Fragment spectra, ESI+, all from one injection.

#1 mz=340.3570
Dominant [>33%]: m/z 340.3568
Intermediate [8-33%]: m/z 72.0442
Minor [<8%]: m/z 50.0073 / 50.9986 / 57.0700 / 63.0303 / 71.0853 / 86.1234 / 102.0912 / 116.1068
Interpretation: Ion C22H46NO+, likely [M+H]+ of C22H45NO; structure open. Energy setting: 27.5.
Fragment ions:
- 340.3568 precursor
- 116.1068 C6H14NO+
- 102.0912 C5H12NO+
- 72.0442 C3H6NO+
- 71.0853 C5H11+
- 57.0700 C4H9+
Chance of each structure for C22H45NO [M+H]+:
- N,N-dimethylicosanamide, CCCCCCCCCCCCCCCCCCCC(=O)N(C)C: 0.47
- none of these: 0.53

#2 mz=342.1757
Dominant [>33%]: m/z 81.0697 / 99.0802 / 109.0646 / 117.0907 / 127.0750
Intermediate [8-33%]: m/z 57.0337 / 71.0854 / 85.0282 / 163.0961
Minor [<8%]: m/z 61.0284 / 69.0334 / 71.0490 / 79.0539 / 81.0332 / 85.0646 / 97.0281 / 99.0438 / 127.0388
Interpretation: Ion C13H28NO9+, likely [M+NH4]+ of C13H24O9; structure open. Likely class: Fatty Acyls. Energy setting: 27.5.
Fragment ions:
- 163.0961 C7H15O4+
- 127.0750 C7H11O2+
- 117.0907 C6H13O2+
- 109.0646 C7H9O+
- 99.0802 C6H11O+
- 97.0281 C5H5O2+
- 85.0646 C5H9O+
- 85.0282 C4H5O2+
- 81.0697 C6H9+
- 71.0854 C5H11+
- 71.0490 C4H7O+
- 69.0334 C4H5O+
- 61.0284 C2H5O2+
- 57.0337 C3H5O+

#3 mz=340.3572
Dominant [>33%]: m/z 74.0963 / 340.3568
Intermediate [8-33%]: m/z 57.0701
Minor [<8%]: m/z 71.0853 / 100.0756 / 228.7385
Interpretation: Ion C22H46NO+, likely [M+H]+ of C22H45NO; structure open. Likely class: Fatty Acyls. Energy setting: 27.5.
Fragment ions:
- 340.3568 precursor
- 74.0963 C4H12N+
- 71.0853 C5H11+
- 57.0701 C4H9+
Chance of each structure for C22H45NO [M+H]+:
- N,N-diethyloctadecanamide, CCCCCCCCCCCCCCCCCC(=O)N(CC)CC: 0.49
- none of these: 0.51

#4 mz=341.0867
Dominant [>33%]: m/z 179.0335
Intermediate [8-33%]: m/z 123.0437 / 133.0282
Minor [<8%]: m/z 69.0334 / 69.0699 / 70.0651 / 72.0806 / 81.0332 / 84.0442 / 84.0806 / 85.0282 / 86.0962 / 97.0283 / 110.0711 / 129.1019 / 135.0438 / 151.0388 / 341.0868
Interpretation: Level 2: Esculin | C15H16O9 | [M+H]+ | O=c1ccc2cc(OC3OC(CO)C(O)C(O)C3O)c(O)cc2o1 The isomer Cichoriin (O=c1ccc2cc(O)c(OC3OC(CO)C(O)C(O)C3O)cc2o1) fits about as well. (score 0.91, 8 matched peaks). Energy setting: 27.5.
Fragment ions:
- 341.0868 precursor
- 179.0335 C9H7O4+
- 151.0388 C8H7O3+
- 135.0438 C8H7O2+
- 133.0282 C8H5O2+
- 123.0437 C7H7O2+
- 97.0283 C5H5O2+
- 85.0282 C4H5O2+
- 69.0334 C4H5O+

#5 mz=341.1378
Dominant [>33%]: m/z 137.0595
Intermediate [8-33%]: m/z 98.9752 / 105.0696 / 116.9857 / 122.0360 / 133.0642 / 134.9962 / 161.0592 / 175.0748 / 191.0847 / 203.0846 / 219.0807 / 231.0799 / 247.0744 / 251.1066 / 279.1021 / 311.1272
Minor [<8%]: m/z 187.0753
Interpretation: The ion is C20H21O5+. Energy setting: 27.5.
Fragment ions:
- 311.1272 C19H19O4+ (loss of CH2O)
- 279.1021 C18H15O3+ (loss of C2H6O2)
- 251.1066 C17H15O2+ (loss of C3H6O3)
- 247.0744 C17H11O2+ (loss of C3H10O3)
- 231.0799 C17H11O+
- 219.0807 C16H11O+
- 203.0846 C16H11+
- 191.0847 C15H11+
- 187.0753 C12H11O2+
- 175.0748 C11H11O2+
- 161.0592 C10H9O2+
- 137.0595 C8H9O2+
- 133.0642 C9H9O+
- 122.0360 C7H6O2+•
- 105.0696 C8H9+

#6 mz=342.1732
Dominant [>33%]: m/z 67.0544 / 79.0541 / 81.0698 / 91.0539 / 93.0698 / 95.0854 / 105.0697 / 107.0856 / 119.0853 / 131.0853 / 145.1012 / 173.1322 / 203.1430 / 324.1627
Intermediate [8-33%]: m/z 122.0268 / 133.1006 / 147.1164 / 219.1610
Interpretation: The ion is C17H28NO4S+. Energy setting: 27.5.
Fragment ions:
- 324.1627 C17H26NO3S+ (loss of H2O)
- 219.1610 C14H21NO+•
- 203.1430 C14H19O+
- 173.1322 C13H17+
- 147.1164 C11H15+
- 145.1012 C11H13+
- 133.1006 C10H13+
- 131.0853 C10H11+
- 122.0268 C3H8NO2S+
- 119.0853 C9H11+
- 107.0856 C8H11+
- 105.0697 C8H9+
- 95.0854 C7H11+
- 93.0698 C7H9+
- 91.0539 C7H7+
- 81.0698 C6H9+
- 79.0541 C6H7+
- 67.0544 C5H7+

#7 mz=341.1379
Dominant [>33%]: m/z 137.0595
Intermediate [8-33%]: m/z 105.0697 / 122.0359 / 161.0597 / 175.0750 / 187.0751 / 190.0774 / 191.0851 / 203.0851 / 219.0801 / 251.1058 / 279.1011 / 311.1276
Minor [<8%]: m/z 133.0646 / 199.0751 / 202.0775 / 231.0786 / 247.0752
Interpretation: The ion is C20H21O5+. Energy setting: 27.5.
Fragment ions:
- 311.1276 C19H19O4+ (loss of CH2O)
- 279.1011 C18H15O3+ (loss of C2H6O2)
- 251.1058 C17H15O2+ (loss of C3H6O3)
- 247.0752 C17H11O2+ (loss of C3H10O3)
- 219.0801 C16H11O+
- 203.0851 C16H11+
- 199.0751 C13H11O2+
- 191.0851 C15H11+
- 187.0751 C12H11O2+
- 175.0750 C11H11O2+
- 161.0597 C10H9O2+
- 137.0595 C8H9O2+
- 133.0646 C9H9O+
- 122.0359 C7H6O2+•
- 105.0697 C8H9+

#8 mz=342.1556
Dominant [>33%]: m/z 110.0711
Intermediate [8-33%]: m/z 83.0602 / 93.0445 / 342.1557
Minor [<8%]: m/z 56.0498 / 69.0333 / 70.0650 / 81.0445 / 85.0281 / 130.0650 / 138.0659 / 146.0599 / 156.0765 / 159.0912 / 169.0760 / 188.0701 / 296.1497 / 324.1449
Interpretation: Neutral formula C17H19N5O3 ([M+H]+); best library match His Trp from METLIN, SMILES NC(Cc1c[nH]cn1)C(=O)NC(Cc1c[nH]c2ccccc12)C(=O)O. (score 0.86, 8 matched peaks). Energy setting: 27.5.
Fragment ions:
- 342.1557 precursor
- 324.1449 C17H18N5O2+ (loss of H2O)
- 296.1497 C16H18N5O+ (loss of CH2O2)
- 188.0701 C11H10NO2+
- 159.0912 C10H11N2+ tryptophan immonium
- 156.0765 C6H10N3O2+
- 138.0659 C6H8N3O+
- 110.0711 C5H8N3+ histidine immonium
- 83.0602 C4H7N2+

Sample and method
Study organism: Manihot esculenta
Mass spectrometer: Q Exactive
Title: Reference metabolome of Manihot esculenta, several tissues, redundant spectra removed
